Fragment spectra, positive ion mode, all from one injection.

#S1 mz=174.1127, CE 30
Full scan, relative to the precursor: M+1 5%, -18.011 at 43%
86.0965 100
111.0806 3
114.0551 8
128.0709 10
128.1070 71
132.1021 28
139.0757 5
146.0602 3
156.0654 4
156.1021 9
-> Composition C8H16NO3+; not identified further. RT 3.9 min.
Assigned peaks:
  m/z 156.1021 C8H14NO2+ loss of H2O
  m/z 139.0757 C8H11O2+ loss of H2O + NH3
  m/z 132.1021 C6H14NO2+ loss of C2H2O
  m/z 128.1070 C7H14NO+ loss of CH2O2
  m/z 128.0709 C6H10NO2+ loss of C2H6O
  m/z 114.0551 C5H8NO2+ loss of C3H8O
  m/z 86.0965 C5H12N+ loss of C3H4O3

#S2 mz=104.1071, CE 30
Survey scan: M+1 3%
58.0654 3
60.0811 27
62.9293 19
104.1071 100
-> Composition C5H14NO+; not identified further. May be an in-source fragment. RT 3.9 min.
Assigned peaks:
  m/z 104.1071 precursor
  m/z 60.0811 C3H10N+ loss of C2H4O
  m/z 58.0654 C3H8N+ loss of C2H6O

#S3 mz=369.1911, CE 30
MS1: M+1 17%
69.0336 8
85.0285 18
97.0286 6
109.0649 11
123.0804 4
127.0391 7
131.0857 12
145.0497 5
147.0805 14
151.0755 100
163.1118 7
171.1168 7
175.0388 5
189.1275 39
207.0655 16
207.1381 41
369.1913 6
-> Composition C19H29O7+; not identified further. RT 3.9 min.
Assigned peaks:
  m/z 369.1913 precursor
  m/z 207.1381 C13H19O2+ loss of C6H10O5
  m/z 207.0655 C11H11O4+ loss of C8H18O3
  m/z 189.1275 C13H17O+ loss of C6H12O6
  m/z 175.0388 C10H7O3+ loss of C9H22O4
  m/z 171.1168 C13H15+ loss of C6H14O7
  m/z 163.1118 C11H15O+
  m/z 151.0755 C9H11O2+
  m/z 147.0805 C10H11O+
  m/z 145.0497 C6H9O4+
  m/z 131.0857 C10H11+
  m/z 127.0391 C6H7O3+
  m/z 109.0649 C7H9O+
  m/z 97.0286 C5H5O2+
  m/z 85.0285 C4H5O2+
  m/z 69.0336 C4H5O+

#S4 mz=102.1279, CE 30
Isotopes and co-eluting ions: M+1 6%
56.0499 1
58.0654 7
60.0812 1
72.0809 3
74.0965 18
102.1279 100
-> Ion C6H16N+, likely [M+H]+ of C6H15N; structure open. RT 3.9 min.
Candidates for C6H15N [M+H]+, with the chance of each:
  Triethylamine, CCN(CC)CC 45%
  not listed 55%
Assigned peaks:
  m/z 102.1279 precursor
  m/z 74.0965 C4H12N+ loss of C2H4
  m/z 72.0809 C4H10N+ loss of C2H6
  m/z 60.0812 C3H10N+ loss of C3H6
  m/z 58.0654 C3H8N+ loss of C3H8

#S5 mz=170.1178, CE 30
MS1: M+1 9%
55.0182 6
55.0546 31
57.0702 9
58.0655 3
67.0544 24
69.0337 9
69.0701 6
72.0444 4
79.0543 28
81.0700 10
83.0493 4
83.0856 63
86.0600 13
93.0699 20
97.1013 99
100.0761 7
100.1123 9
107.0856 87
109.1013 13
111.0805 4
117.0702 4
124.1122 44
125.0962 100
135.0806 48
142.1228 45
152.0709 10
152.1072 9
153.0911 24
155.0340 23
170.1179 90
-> Composition C9H16NO2+; not identified further. RT 3.9 min.
Assigned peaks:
  m/z 170.1179 precursor
  m/z 153.0911 C9H13O2+ loss of NH3
  m/z 152.1072 C9H14NO+ loss of H2O
  m/z 142.1228 C8H16NO+ loss of CO
  m/z 135.0806 C9H11O+ loss of H2O + NH3
  m/z 125.0962 C8H13O+ loss of CH3NO
  m/z 124.1122 C8H14N+ loss of CH2O2
  m/z 117.0702 C9H9+ loss of 2 H2O + NH3
  m/z 111.0805 C7H11O+ loss of C2H5NO
  m/z 109.1013 C8H13+ loss of CH3NO2
  m/z 107.0856 C8H11+ loss of CH5NO2
  m/z 100.1123 C6H14N+ loss of C3H2O2
  m/z 100.0761 C5H10NO+ loss of C4H6O
  m/z 97.1013 C7H13+ loss of C2H3NO2
  m/z 93.0699 C7H9+ loss of C2H7NO2
  m/z 86.0600 C4H8NO+ loss of C5H8O
  m/z 83.0856 C6H11+ loss of C3H5NO2
  m/z 81.0700 C6H9+ loss of C3H7NO2
  m/z 79.0543 C6H7+ loss of C3H9NO2
  m/z 69.0701 C5H9+ loss of C4H7NO2
  m/z 69.0337 C4H5O+ loss of C5H11NO
  m/z 67.0544 C5H7+ loss of C4H9NO2
  m/z 57.0702 C4H9+ loss of C5H7NO2
  m/z 55.0546 C4H7+ loss of C5H9NO2
  m/z 55.0182 C3H3O+ loss of C6H13NO

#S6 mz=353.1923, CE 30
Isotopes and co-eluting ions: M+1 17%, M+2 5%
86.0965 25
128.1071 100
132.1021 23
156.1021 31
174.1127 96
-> Composition C14H29N2O8+; not identified further. RT 3.9 min.
Assigned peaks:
  m/z 174.1127 C8H16NO3+ loss of C6H13NO5
  m/z 156.1021 C8H14NO2+ loss of C6H15NO6
  m/z 132.1021 C6H14NO2+
  m/z 128.1071 C7H14NO+
  m/z 86.0965 C5H12N+

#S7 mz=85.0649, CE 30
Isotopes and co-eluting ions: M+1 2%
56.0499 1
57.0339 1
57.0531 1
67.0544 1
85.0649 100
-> Composition C5H9O+; not identified further. May be an in-source fragment. RT 3.9 min.
Assigned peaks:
  m/z 85.0649 precursor
  m/z 67.0544 C5H7+ loss of H2O
  m/z 57.0339 C3H5O+ loss of C2H4

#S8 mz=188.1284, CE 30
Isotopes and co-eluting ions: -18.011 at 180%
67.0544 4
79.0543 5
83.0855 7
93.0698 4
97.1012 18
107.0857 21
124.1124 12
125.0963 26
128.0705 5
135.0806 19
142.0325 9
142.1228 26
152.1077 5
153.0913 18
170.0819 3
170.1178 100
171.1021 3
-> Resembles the [M+H]+ spectrum of Azelaic acid (O=C(O)CCCCCCCC(=O)O, m/z 189.1121); the precursor differs by +HN -O. (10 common, 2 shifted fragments) That gives C9H17NO3 ([M+H]+). The scaffold is a hypothesis. RT 3.9 min.
Assigned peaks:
  m/z 171.1021 C9H15O3+ loss of NH3
  m/z 170.1178 C9H16NO2+ loss of H2O
  m/z 153.0913 C9H13O2+ loss of H2O + NH3
  m/z 152.1077 C9H14NO+ loss of 2 H2O
  m/z 142.1228 C8H16NO+ loss of CH2O2
  m/z 135.0806 C9H11O+ loss of 2 H2O + NH3
  m/z 125.0963 C8H13O+ loss of CH5NO2
  m/z 124.1124 C8H14N+ loss of CH2O2 + H2O
  m/z 107.0857 C8H11+ loss of CH7NO3
  m/z 97.1012 C7H13+ loss of C2H5NO3
  m/z 93.0698 C7H9+ loss of C2H9NO3
  m/z 83.0855 C6H11+ loss of C3H7NO3
  m/z 79.0543 C6H7+ loss of C3H11NO3
  m/z 67.0544 C5H7+ loss of C4H11NO3

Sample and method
Organism or sample type: Arabidopsis thaliana
Acquired on: Thermo Q Exactive HF hybrid Orbitrap
Material: plant tissue
Method: HILIC amide, positive mode
Study: Arabidopsis Nit1 knockout metabolomics
